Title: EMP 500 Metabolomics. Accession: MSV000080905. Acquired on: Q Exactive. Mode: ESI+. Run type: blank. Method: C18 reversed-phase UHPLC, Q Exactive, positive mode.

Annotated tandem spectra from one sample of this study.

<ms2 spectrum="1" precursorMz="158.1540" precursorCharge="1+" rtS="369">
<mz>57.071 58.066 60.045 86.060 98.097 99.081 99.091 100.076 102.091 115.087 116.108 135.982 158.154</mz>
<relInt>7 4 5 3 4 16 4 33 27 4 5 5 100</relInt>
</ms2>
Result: Ion C9H20NO+, likely [M+H]+ of C9H19NO; structure open. Estimated probability 0.91.
Assigned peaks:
- 158.154: precursor
- 116.108: C6H14NO+
- 102.091: C5H12NO+
- 100.076: C5H10NO+
- 99.081: C6H11O+
- 98.097: C6H12N+
- 86.060: C4H8NO+
- 60.045: C2H6NO+
- 58.066: C3H8N+
- 57.071: C4H9+
Structure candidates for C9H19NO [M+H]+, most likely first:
- N,N-dibutylformamide, CCCCN(C=O)CCCC, p=0.08
- N-heptylacetamide, CCCCCCCNC(C)=O, p=0.05
- 3-methyl-N-propylpentanamide, CCCNC(=O)CC(C)CC, p=0.05
- other, p=0.82

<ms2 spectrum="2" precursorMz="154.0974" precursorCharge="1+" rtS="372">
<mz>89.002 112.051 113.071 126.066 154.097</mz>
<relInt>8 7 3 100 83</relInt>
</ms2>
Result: Composition C7H12N3O+; not identified further. Estimated probability 1.00.
Assigned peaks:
- 154.097: precursor
- 126.066: C5H8N3O+
- 112.051: C4H6N3O+

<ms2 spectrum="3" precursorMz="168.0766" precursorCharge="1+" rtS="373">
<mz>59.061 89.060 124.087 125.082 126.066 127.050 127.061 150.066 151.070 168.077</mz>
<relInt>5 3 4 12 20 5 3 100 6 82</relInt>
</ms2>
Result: Ion C7H10N3O2+, likely [M+H]+ of C7H9N3O2; structure open. Estimated probability 0.97.
Assigned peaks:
- 168.077: precursor
- 150.066: C7H8N3O+
- 127.050: C5H7N2O2+
- 126.066: C5H8N3O+
- 59.061: C2H7N2+
Structure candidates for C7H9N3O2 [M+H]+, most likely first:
- N-(6-methoxypyrimidin-4-yl)acetamide, COc1cc(NC(C)=O)ncn1, p=0.06
- CC(=O)c1c(N)nc(C)[nH]c1=O (in silico), p=0.04
- N-(2-methyl-6-oxo-1H-pyrimidin-4-yl)acetamide, CC(=O)Nc1cc(=O)[nH]c(C)n1 (in silico), p=0.03
- other, p=0.87

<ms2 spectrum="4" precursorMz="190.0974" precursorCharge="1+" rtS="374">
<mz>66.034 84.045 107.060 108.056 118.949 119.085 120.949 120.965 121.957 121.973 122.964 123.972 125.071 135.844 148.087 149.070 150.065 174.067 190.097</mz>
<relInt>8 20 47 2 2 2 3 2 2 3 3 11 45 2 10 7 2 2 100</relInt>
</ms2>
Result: Ion C10H12N3O+, likely [M+H]+ of C10H11N3O; structure open. Estimated probability 0.92.
Assigned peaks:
- 190.097: precursor
- 150.065: C7H8N3O+
- 149.070: C8H9N2O+
- 148.087: C8H10N3+
- 125.071: C6H9N2O+
- 108.056: C5H6N3+
- 107.060: C6H7N2+
- 84.045: C4H6NO+
- 66.034: C4H4N+
Structure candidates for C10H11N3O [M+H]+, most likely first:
- Cc1cc(C)n2c(=O)cc(C)nc2n1 (in silico), p=0.20
- other, p=0.80

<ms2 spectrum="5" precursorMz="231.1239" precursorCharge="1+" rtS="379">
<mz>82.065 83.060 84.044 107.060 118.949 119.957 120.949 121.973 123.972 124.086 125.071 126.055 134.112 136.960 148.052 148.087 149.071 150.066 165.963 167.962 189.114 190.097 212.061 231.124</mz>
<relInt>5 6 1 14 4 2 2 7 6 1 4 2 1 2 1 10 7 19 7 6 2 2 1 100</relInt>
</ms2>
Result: Ion C12H15N4O+, likely [M+H]+ of C12H14N4O; structure open. Estimated probability 0.95.
Assigned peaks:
- 231.124: precursor
- 190.097: C10H12N3O+
- 189.114: C10H13N4+
- 150.066: C7H8N3O+
- 149.071: C8H9N2O+
- 148.087: C8H10N3+
- 126.055: C4H6N4O+•
- 125.071: C6H9N2O+
- 124.086: C6H10N3+
- 107.060: C6H7N2+
- 84.044: C4H6NO+
- 83.060: C4H7N2+
- 82.065: C5H8N+
Structure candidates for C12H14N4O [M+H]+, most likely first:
- Cc1cc(-n2c(C)nc(C)cc2=O)nc(C)n1 (in silico), p=0.06
- Cc1cc(N2N=C(C3CC3)CC2=O)nc(C)n1, p=0.04
- other, p=0.90

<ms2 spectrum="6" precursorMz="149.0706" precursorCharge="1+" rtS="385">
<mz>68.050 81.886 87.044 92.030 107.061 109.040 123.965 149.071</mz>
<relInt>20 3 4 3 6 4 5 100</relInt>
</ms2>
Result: Composition C8H9N2O+; not identified further. Estimated probability 0.97.
Assigned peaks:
- 149.071: precursor
- 109.040: C5H5N2O+
- 107.061: C6H7N2+
- 68.050: C4H6N+
Structure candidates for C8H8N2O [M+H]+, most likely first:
- N-prop-2-ynyl-1H-pyrrole-2-carboxamide, C#CCNC(=O)c1ccc[nH]1, p=0.13
- other, p=0.87

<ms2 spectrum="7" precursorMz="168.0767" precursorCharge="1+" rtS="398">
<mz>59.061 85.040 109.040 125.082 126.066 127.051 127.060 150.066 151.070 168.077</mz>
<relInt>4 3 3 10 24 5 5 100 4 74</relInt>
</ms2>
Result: Ion C7H10N3O2+, likely [M+H]+ of C7H9N3O2; structure open. Estimated probability 0.97.
Assigned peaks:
- 168.077: precursor
- 150.066: C7H8N3O+
- 126.066: C5H8N3O+
Structure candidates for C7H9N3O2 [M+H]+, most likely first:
- N-(6-methoxypyrimidin-4-yl)acetamide, COc1cc(NC(C)=O)ncn1, p=0.06
- CC(=O)c1c(N)nc(C)[nH]c1=O (in silico), p=0.04
- N-(2-methyl-6-oxo-1H-pyrimidin-4-yl)acetamide, CC(=O)Nc1cc(=O)[nH]c(C)n1 (in silico), p=0.03
- other, p=0.87

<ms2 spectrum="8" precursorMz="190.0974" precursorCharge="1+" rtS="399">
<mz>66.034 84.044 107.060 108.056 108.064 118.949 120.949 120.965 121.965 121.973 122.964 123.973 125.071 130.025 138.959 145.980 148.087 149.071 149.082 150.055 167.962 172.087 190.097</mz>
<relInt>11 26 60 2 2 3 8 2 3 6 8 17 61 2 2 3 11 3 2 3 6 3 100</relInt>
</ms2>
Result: Ion C10H12N3O+, likely [M+H]+ of C10H11N3O; structure open. Estimated probability 0.92.
Assigned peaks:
- 190.097: precursor
- 172.087: C10H10N3+
- 149.071: C8H9N2O+
- 148.087: C8H10N3+
- 125.071: C6H9N2O+
- 107.060: C6H7N2+
- 84.044: C4H6NO+
- 66.034: C4H4N+
Structure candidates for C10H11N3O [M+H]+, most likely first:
- Cc1cc(C)n2c(=O)cc(C)nc2n1 (in silico), p=0.20
- other, p=0.80

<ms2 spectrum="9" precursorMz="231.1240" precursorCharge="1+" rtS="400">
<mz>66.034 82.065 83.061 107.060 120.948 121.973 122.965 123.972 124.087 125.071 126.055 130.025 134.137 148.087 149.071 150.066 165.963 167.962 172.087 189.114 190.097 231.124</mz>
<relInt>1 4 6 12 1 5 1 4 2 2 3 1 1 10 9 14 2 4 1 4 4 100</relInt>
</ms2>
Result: Composition C12H15N4O+; not identified further. Estimated probability 0.97.
Assigned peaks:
- 231.124: precursor
- 190.097: C10H12N3O+
- 189.114: C10H13N4+
- 172.087: C10H10N3+
- 150.066: C7H8N3O+
- 149.071: C8H9N2O+
- 148.087: C8H10N3+
- 125.071: C6H9N2O+
- 124.087: C6H10N3+
- 107.060: C6H7N2+
- 83.061: C4H7N2+
- 82.065: C5H8N+
- 66.034: C4H4N+

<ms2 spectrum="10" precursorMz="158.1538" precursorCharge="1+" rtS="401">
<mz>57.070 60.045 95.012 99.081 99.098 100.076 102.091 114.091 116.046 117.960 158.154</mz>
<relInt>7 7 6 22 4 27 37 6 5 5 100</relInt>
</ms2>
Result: Ion C9H20NO+, likely [M+H]+ of C9H19NO; structure open. Estimated probability 0.93.
Assigned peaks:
- 158.154: precursor
- 114.091: C6H12NO+
- 102.091: C5H12NO+
- 100.076: C5H10NO+
- 99.081: C6H11O+
- 60.045: C2H6NO+
- 57.070: C4H9+
Structure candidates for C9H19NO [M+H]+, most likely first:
- N,N-dibutylformamide, CCCCN(C=O)CCCC, p=0.08
- N-heptylacetamide, CCCCCCCNC(C)=O, p=0.05
- 3-methyl-N-propylpentanamide, CCCNC(=O)CC(C)CC, p=0.05
- other, p=0.82

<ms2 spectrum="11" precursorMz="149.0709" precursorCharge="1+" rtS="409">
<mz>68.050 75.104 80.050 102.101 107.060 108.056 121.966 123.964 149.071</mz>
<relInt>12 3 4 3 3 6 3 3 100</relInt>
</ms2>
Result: Composition C8H9N2O+; not identified further. Estimated probability 0.99.
Assigned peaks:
- 149.071: precursor
- 107.060: C6H7N2+
- 80.050: C5H6N+
- 68.050: C4H6N+

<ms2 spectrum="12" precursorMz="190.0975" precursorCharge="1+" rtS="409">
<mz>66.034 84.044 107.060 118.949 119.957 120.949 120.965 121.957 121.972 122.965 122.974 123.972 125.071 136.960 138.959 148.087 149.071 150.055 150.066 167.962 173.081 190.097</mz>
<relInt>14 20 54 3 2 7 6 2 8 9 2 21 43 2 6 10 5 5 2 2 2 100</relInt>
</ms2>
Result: Ion C10H12N3O+, likely [M+H]+ of C10H11N3O; structure open. Estimated probability 0.92.
Assigned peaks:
- 190.097: precursor
- 149.071: C8H9N2O+
- 148.087: C8H10N3+
- 125.071: C6H9N2O+
- 107.060: C6H7N2+
- 84.044: C4H6NO+
- 66.034: C4H4N+
Structure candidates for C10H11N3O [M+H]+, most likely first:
- Cc1cc(C)n2c(=O)cc(C)nc2n1 (in silico), p=0.20
- other, p=0.80

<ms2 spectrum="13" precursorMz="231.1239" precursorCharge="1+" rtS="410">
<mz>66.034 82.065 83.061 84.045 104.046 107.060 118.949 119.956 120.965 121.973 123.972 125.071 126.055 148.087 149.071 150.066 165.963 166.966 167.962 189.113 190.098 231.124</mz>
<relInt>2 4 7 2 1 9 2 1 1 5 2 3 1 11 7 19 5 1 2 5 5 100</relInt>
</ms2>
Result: Ion C12H15N4O+, likely [M+H]+ of C12H14N4O; structure open. Estimated probability 0.95.
Assigned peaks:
- 231.124: precursor
- 190.098: C10H12N3O+
- 189.113: C10H13N4+
- 150.066: C7H8N3O+
- 149.071: C8H9N2O+
- 148.087: C8H10N3+
- 125.071: C6H9N2O+
- 107.060: C6H7N2+
- 84.045: C4H6NO+
- 83.061: C4H7N2+
- 82.065: C5H8N+
- 66.034: C4H4N+
Structure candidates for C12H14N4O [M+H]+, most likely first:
- Cc1cc(-n2c(C)nc(C)cc2=O)nc(C)n1 (in silico), p=0.06
- Cc1cc(N2N=C(C3CC3)CC2=O)nc(C)n1, p=0.04
- other, p=0.90

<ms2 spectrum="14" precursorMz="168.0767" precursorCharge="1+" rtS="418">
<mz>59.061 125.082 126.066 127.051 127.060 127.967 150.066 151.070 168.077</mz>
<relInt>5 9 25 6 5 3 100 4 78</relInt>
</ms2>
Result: Ion C7H10N3O2+, likely [M+H]+ of C7H9N3O2; structure open. Estimated probability 0.97.
Assigned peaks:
- 168.077: precursor
- 150.066: C7H8N3O+
- 127.051: C5H7N2O2+
- 126.066: C5H8N3O+
- 59.061: C2H7N2+
Structure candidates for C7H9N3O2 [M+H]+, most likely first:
- N-(6-methoxypyrimidin-4-yl)acetamide, COc1cc(NC(C)=O)ncn1, p=0.06
- CC(=O)c1c(N)nc(C)[nH]c1=O (in silico), p=0.04
- N-(2-methyl-6-oxo-1H-pyrimidin-4-yl)acetamide, CC(=O)Nc1cc(=O)[nH]c(C)n1 (in silico), p=0.03
- other, p=0.87

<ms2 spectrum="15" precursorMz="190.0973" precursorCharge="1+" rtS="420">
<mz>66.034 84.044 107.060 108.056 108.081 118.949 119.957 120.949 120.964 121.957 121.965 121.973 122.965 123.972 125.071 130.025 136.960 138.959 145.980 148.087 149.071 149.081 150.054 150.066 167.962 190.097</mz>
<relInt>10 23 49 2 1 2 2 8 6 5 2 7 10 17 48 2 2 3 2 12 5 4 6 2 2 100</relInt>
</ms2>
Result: Ion C10H12N3O+, likely [M+H]+ of C10H11N3O; structure open. Estimated probability 0.92.
Assigned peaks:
- 190.097: precursor
- 149.071: C8H9N2O+
- 148.087: C8H10N3+
- 125.071: C6H9N2O+
- 107.060: C6H7N2+
- 84.044: C4H6NO+
- 66.034: C4H4N+
Structure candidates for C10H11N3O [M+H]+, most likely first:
- Cc1cc(C)n2c(=O)cc(C)nc2n1 (in silico), p=0.20
- other, p=0.80

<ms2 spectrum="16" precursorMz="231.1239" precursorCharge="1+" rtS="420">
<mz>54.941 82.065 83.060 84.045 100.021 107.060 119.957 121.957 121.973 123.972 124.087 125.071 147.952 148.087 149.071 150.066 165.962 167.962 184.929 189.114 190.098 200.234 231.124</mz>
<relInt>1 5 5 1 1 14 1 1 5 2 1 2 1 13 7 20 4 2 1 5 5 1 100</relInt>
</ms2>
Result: Ion C12H15N4O+, likely [M+H]+ of C12H14N4O; structure open. Estimated probability 0.95.
Assigned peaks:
- 231.124: precursor
- 190.098: C10H12N3O+
- 189.114: C10H13N4+
- 150.066: C7H8N3O+
- 149.071: C8H9N2O+
- 148.087: C8H10N3+
- 125.071: C6H9N2O+
- 124.087: C6H10N3+
- 107.060: C6H7N2+
- 84.045: C4H6NO+
- 83.060: C4H7N2+
- 82.065: C5H8N+
Structure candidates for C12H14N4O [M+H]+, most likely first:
- Cc1cc(-n2c(C)nc(C)cc2=O)nc(C)n1 (in silico), p=0.06
- Cc1cc(N2N=C(C3CC3)CC2=O)nc(C)n1, p=0.04
- other, p=0.90

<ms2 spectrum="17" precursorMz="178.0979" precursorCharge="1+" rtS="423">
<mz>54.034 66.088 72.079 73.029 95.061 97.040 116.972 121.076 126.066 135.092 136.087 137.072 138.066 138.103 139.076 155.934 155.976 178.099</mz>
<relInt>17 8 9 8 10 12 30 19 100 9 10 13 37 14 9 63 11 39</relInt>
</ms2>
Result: Composition C9H12N3O+; not identified further. Estimated probability 0.92.
Assigned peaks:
- 178.099: precursor
- 138.066: C6H8N3O+
- 137.072: C7H9N2O+
- 136.087: C7H10N3+
- 135.092: C8H11N2+
- 126.066: C5H8N3O+
- 121.076: C7H9N2+
- 97.040: C4H5N2O+
- 95.061: C5H7N2+
- 54.034: C3H4N+

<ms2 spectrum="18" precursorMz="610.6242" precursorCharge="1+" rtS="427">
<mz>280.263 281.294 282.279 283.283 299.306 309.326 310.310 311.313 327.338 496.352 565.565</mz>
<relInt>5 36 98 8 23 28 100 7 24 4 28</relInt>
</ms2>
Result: Composition C38H80N3O2+; not identified further. This ion alone may not settle the call. Estimated probability 0.93.
Assigned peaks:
- 565.565: C36H73N2O2+
- 327.338: C20H43N2O+
- 310.310: C20H40NO+
- 309.326: C20H41N2+
- 299.306: C18H39N2O+
- 282.279: C18H36NO+
- 281.294: C18H37N2+
- 280.263: C18H34NO+

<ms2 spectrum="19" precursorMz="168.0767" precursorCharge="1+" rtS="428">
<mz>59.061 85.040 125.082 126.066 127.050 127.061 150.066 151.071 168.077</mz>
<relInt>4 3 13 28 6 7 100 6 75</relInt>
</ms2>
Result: Ion C7H10N3O2+, likely [M+H]+ of C7H9N3O2; structure open. Estimated probability 0.97.
Assigned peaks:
- 168.077: precursor
- 150.066: C7H8N3O+
- 127.050: C5H7N2O2+
- 126.066: C5H8N3O+
- 59.061: C2H7N2+
Structure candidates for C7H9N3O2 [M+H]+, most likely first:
- N-(6-methoxypyrimidin-4-yl)acetamide, COc1cc(NC(C)=O)ncn1, p=0.06
- CC(=O)c1c(N)nc(C)[nH]c1=O (in silico), p=0.04
- N-(2-methyl-6-oxo-1H-pyrimidin-4-yl)acetamide, CC(=O)Nc1cc(=O)[nH]c(C)n1 (in silico), p=0.03
- other, p=0.87

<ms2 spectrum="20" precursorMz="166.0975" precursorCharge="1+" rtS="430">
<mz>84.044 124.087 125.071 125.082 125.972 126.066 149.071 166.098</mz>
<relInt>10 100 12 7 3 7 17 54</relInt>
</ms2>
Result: Composition C8H12N3O+; not identified further. Estimated probability 1.00.
Assigned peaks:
- 166.098: precursor
- 149.071: C8H9N2O+
- 126.066: C5H8N3O+
- 125.071: C6H9N2O+
- 124.087: C6H10N3+
- 84.044: C4H6NO+

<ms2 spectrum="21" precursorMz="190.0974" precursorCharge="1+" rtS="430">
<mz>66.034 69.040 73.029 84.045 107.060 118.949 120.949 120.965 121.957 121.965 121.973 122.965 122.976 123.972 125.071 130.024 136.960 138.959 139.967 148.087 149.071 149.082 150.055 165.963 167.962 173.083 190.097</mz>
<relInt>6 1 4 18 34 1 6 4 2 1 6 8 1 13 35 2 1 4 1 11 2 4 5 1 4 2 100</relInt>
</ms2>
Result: Ion C10H12N3O+, likely [M+H]+ of C10H11N3O; structure open. Estimated probability 0.92.
Assigned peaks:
- 190.097: precursor
- 149.071: C8H9N2O+
- 148.087: C8H10N3+
- 125.071: C6H9N2O+
- 107.060: C6H7N2+
- 84.045: C4H6NO+
- 66.034: C4H4N+
Structure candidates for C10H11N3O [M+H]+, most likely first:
- Cc1cc(C)n2c(=O)cc(C)nc2n1 (in silico), p=0.20
- other, p=0.80

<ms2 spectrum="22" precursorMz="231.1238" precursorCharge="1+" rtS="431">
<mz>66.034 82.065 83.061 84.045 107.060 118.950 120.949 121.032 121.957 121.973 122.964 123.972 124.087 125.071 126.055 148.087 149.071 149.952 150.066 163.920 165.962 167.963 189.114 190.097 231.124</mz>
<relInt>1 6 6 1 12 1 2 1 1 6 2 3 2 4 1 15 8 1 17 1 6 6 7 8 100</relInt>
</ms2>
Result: Composition C12H15N4O+; not identified further. Estimated probability 0.97.
Assigned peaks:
- 231.124: precursor
- 190.097: C10H12N3O+
- 189.114: C10H13N4+
- 150.066: C7H8N3O+
- 149.071: C8H9N2O+
- 148.087: C8H10N3+
- 125.071: C6H9N2O+
- 124.087: C6H10N3+
- 107.060: C6H7N2+
- 84.045: C4H6NO+
- 83.061: C4H7N2+
- 82.065: C5H8N+
- 66.034: C4H4N+
